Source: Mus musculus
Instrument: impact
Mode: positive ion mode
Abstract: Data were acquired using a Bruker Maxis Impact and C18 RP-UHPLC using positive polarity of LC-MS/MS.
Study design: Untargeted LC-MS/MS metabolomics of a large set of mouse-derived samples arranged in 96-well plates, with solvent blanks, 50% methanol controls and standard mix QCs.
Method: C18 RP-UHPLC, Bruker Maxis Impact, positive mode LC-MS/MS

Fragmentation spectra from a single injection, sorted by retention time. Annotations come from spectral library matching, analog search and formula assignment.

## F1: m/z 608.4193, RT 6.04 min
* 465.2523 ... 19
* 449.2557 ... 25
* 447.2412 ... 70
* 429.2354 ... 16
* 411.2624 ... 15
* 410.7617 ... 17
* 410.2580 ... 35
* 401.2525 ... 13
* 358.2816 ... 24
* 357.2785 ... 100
Unknown.

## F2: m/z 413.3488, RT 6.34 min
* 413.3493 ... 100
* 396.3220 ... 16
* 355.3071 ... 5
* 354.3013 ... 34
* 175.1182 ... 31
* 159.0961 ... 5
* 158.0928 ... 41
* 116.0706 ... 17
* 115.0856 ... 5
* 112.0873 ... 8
Putatively C16:0 N-Acyl Arginine (C22H44N4O3, [M+H]+): C(CCCCCCCCCCCCC)CC(=O)NC(CCCN=C(N)N)C(=O)O The spectrum does not place double bonds or branches.
Peak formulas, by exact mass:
  m/z 112.0873 C5H10N3+
  m/z 115.0856 C5H11N2O+
  m/z 116.0706 C5H10NO2+
  m/z 158.0928 C6H12N3O2+
  m/z 175.1182 C6H15N4O2+
  m/z 396.3220 C22H42N3O3+ (loss of NH3)
  m/z 413.3493 C22H45N4O3+ precursor

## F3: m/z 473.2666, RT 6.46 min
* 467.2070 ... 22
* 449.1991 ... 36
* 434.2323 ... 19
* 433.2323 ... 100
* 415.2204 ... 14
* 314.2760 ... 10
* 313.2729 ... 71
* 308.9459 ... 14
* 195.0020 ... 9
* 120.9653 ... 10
No confident match or formula.

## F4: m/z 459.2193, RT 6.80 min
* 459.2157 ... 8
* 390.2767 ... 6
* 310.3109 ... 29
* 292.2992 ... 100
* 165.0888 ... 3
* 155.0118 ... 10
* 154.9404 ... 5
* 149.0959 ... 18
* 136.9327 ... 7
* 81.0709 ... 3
Unknown.

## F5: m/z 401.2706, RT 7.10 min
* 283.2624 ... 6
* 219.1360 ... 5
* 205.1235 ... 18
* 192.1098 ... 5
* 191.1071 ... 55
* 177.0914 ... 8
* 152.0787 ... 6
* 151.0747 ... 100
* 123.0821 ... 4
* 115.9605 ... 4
No confident match or formula.

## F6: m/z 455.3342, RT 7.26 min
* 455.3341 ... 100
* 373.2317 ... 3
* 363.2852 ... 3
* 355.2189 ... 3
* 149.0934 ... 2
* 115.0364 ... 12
Composition C24H48NaO6+; not identified further.
Peak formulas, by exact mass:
  m/z 115.0364 C3H8NaO3+
  m/z 149.0934 C8H14NaO+
  m/z 363.2852 C21H40NaO3+ (loss of C3H8O3)
  m/z 455.3341 C24H48NaO6+ precursor

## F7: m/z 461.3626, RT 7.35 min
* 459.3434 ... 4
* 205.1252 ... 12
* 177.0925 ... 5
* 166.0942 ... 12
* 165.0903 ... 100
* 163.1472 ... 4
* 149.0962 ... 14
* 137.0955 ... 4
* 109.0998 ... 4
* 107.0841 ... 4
Composition C29H49O4+; not identified further. Another ion of the same compound would help confirm this.
Peak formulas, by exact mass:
  m/z 149.0962 C10H13O+
  m/z 165.0903 C10H13O2+

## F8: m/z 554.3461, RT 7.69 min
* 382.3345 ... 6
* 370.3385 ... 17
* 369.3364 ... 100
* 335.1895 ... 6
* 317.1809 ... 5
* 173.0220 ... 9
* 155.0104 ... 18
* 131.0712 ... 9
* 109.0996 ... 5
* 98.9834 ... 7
Composition C26H53NO9P+; not identified further. Likely class: Glycerophospholipids.
Peak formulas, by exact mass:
  m/z 98.9834 H4O4P+
  m/z 155.0104 C3H8O5P+
  m/z 369.3364 C23H45O3+ (loss of C3H8NO6P)

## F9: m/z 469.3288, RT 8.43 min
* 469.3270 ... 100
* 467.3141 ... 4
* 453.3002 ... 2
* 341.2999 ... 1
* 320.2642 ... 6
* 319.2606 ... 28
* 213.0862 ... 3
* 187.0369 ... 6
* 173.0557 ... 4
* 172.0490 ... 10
Composition C28H46NaO4+; not identified further. Another ion of the same compound would help confirm this.
Peak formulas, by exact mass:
  m/z 172.0490 C9H9NaO2+•
  m/z 187.0369 C9H8NaO3+
  m/z 319.2606 C19H36NaO2+ (loss of C9H10O2)
  m/z 469.3270 C28H46NaO4+ precursor

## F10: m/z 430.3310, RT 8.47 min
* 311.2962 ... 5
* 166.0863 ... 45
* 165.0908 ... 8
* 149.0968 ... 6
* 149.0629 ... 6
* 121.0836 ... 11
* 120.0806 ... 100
C27H44NO3+; most likely C27H43NO3 as [M+H]+. No structure assigned. Likely class: Carboxylic acids and derivatives.
Peak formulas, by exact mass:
  m/z 165.0908 C10H13O2+
  m/z 166.0863 C9H12NO2+
